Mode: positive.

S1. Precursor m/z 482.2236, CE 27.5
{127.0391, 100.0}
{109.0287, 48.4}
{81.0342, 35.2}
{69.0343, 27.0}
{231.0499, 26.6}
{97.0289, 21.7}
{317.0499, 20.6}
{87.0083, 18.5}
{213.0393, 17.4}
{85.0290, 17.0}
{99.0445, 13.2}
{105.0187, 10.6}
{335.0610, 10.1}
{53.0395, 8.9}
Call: Ion C20H36NO12+, likely [M+NH4]+ of C20H32O12; structure open. Confidence 0.99.
Annotated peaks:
231.0499 C9H11O7+
213.0393 C9H9O6+
127.0391 C6H7O3+
109.0287 C6H5O2+
105.0187 C3H5O4+
99.0445 C5H7O2+
97.0289 C5H5O2+
87.0083 C3H3O3+
85.0290 C4H5O2+
81.0342 C5H5O+
69.0343 C4H5O+
53.0395 C4H5+

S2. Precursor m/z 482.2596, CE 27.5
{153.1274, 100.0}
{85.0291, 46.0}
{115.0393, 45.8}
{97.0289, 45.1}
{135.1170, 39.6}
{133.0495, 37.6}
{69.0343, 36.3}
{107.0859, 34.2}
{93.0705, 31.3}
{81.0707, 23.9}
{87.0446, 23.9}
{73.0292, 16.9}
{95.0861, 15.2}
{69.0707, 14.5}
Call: Ion C21H40NO11+, likely [M+NH4]+ of C21H36O11; structure open. Confidence 0.98.
Annotated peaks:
153.1274 C10H17O+
135.1170 C10H15+
133.0495 C5H9O4+
115.0393 C5H7O3+
107.0859 C8H11+
97.0289 C5H5O2+
95.0861 C7H11+
93.0705 C7H9+
87.0446 C4H7O2+
85.0291 C4H5O2+
81.0707 C6H9+
73.0292 C3H5O2+
69.0707 C5H9+
69.0343 C4H5O+

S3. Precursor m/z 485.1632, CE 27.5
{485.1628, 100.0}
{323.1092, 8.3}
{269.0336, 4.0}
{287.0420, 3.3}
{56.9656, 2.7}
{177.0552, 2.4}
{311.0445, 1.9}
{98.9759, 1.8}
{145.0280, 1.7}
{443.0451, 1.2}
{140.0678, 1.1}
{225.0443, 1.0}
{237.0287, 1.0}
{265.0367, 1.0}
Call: Unassigned.

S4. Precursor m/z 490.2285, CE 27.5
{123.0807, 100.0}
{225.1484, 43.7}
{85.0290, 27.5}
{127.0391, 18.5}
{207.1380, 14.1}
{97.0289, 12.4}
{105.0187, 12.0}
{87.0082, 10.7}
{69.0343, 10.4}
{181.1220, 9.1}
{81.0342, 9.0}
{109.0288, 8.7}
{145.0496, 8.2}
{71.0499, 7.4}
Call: Ion C22H36NO11+, likely [M+NH4]+ of C22H32O11; structure open. Confidence 0.97.
Annotated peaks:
225.1484 C13H21O3+
207.1380 C13H19O2+
181.1220 C11H17O2+
145.0496 C6H9O4+
127.0391 C6H7O3+
123.0807 C8H11O+
109.0288 C6H5O2+
105.0187 C3H5O4+
97.0289 C5H5O2+
87.0082 C3H3O3+
85.0290 C4H5O2+
81.0342 C5H5O+
71.0499 C4H7O+
69.0343 C4H5O+

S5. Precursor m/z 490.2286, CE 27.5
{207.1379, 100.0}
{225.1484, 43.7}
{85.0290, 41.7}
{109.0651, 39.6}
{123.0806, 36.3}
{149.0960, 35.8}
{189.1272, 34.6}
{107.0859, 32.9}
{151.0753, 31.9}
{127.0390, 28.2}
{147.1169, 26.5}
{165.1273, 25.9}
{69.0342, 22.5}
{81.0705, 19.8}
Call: Ion C22H36NO11+, likely [M+NH4]+ of C22H32O11; structure open. Confidence 0.97.
Annotated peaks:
225.1484 C13H21O3+
207.1379 C13H19O2+
189.1272 C13H17O+
165.1273 C11H17O+
151.0753 C9H11O2+
149.0960 C10H13O+
147.1169 C11H15+
127.0390 C6H7O3+
123.0806 C8H11O+
109.0651 C7H9O+
107.0859 C8H11+
85.0290 C4H5O2+
81.0705 C6H9+
69.0342 C4H5O+

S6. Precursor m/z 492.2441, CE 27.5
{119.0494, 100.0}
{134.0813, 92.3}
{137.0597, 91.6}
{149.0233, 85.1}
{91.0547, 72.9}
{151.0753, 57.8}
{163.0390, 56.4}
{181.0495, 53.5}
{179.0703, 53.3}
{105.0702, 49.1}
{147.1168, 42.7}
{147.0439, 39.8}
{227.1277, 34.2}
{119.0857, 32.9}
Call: Best ion formula, uncertain: C22H38NO11+. Confidence 0.76.
Annotated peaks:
227.1277 C12H19O4+
181.0495 C9H9O4+
179.0703 C10H11O3+
163.0390 C9H7O3+
151.0753 C9H11O2+
149.0233 C8H5O3+
147.1168 C11H15+
147.0439 C9H7O2+
137.0597 C8H9O2+
119.0857 C9H11+
119.0494 C8H7O+
105.0702 C8H9+
91.0547 C7H7+

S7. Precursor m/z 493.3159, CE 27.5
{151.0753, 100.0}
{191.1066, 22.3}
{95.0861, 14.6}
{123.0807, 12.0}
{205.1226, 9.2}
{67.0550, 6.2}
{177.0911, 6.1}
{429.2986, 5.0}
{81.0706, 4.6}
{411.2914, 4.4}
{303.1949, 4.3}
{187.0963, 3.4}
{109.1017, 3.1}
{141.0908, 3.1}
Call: Ion formula C28H45O7+; adduct and structure open. Likely class: Prenol lipids. Confidence 1.00.
Annotated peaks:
303.1949 C19H27O3+
205.1226 C13H17O2+
191.1066 C12H15O2+
177.0911 C11H13O2+
151.0753 C9H11O2+
123.0807 C8H11O+
95.0861 C7H11+
81.0706 C6H9+
67.0550 C5H7+

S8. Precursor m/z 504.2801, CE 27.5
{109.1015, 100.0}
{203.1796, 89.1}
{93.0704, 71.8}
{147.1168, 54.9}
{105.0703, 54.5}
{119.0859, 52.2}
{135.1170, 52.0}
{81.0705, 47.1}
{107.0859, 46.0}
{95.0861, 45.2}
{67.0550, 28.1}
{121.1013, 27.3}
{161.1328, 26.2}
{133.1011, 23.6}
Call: Ion C24H42NO10+, likely [M+NH4]+ of C24H38O10; structure open. Likely class: Prenol lipids. Confidence 0.97.
Annotated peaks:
203.1796 C15H23+
161.1328 C12H17+
147.1168 C11H15+
135.1170 C10H15+
133.1011 C10H13+
121.1013 C9H13+
119.0859 C9H11+
109.1015 C8H13+
107.0859 C8H11+
105.0703 C8H9+
95.0861 C7H11+
93.0704 C7H9+
81.0705 C6H9+
67.0550 C5H7+

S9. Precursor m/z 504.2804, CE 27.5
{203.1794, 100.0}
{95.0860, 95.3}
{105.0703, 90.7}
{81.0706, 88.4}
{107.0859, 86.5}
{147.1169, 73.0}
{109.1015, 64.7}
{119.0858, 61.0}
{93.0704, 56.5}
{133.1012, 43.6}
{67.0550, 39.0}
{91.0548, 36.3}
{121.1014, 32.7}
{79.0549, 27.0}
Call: Ion C24H42NO10+, likely [M+NH4]+ of C24H38O10; structure open. Confidence 0.98.
Annotated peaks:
203.1794 C15H23+
147.1169 C11H15+
133.1012 C10H13+
121.1014 C9H13+
119.0858 C9H11+
109.1015 C8H13+
107.0859 C8H11+
105.0703 C8H9+
95.0860 C7H11+
93.0704 C7H9+
91.0548 C7H7+
81.0706 C6H9+
79.0549 C6H7+
67.0550 C5H7+

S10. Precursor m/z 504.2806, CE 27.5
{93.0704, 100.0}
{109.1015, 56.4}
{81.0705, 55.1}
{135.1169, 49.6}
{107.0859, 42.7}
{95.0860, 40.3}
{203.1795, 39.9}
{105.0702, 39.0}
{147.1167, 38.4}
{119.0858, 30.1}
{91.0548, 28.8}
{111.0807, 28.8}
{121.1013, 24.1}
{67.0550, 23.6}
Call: Ion C24H42NO10+, likely [M+NH4]+ of C24H38O10; structure open. Confidence 0.98.
Annotated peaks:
203.1795 C15H23+
147.1167 C11H15+
135.1169 C10H15+
121.1013 C9H13+
119.0858 C9H11+
111.0807 C7H11O+
109.1015 C8H13+
107.0859 C8H11+
105.0702 C8H9+
95.0860 C7H11+
93.0704 C7H9+
91.0548 C7H7+
81.0705 C6H9+
67.0550 C5H7+

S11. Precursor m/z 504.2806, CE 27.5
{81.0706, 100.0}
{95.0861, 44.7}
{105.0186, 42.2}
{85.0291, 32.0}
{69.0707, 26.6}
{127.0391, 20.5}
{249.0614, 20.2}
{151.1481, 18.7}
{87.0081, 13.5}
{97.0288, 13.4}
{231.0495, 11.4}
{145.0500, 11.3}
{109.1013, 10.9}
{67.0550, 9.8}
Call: Ion C24H42NO10+, likely [M+NH4]+ of C24H38O10; structure open. Confidence 0.97.
Annotated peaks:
249.0614 C9H13O8+
231.0495 C9H11O7+
151.1481 C11H19+
145.0500 C6H9O4+
127.0391 C6H7O3+
109.1013 C8H13+
105.0186 C3H5O4+
97.0288 C5H5O2+
95.0861 C7H11+
87.0081 C3H3O3+
85.0291 C4H5O2+
81.0706 C6H9+
69.0707 C5H9+
67.0550 C5H7+

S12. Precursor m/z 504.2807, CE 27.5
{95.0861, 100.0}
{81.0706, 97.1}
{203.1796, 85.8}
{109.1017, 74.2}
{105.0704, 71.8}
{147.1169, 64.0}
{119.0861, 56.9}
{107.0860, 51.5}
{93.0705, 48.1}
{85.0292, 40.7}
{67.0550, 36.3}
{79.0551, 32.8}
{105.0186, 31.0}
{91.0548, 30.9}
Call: Ion C24H42NO10+, likely [M+NH4]+ of C24H38O10; structure open. Confidence 0.98.
Annotated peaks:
203.1796 C15H23+
147.1169 C11H15+
119.0861 C9H11+
109.1017 C8H13+
107.0860 C8H11+
105.0704 C8H9+
105.0186 C3H5O4+
95.0861 C7H11+
93.0705 C7H9+
91.0548 C7H7+
85.0292 C4H5O2+
81.0706 C6H9+
79.0551 C6H7+
67.0550 C5H7+

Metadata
Study organism: Rostellularia procumbens
Mass spectrometer: Q Exactive
Data set: Reference metabolome of Rostellularia procumbens, several tissues, redundant spectra removed
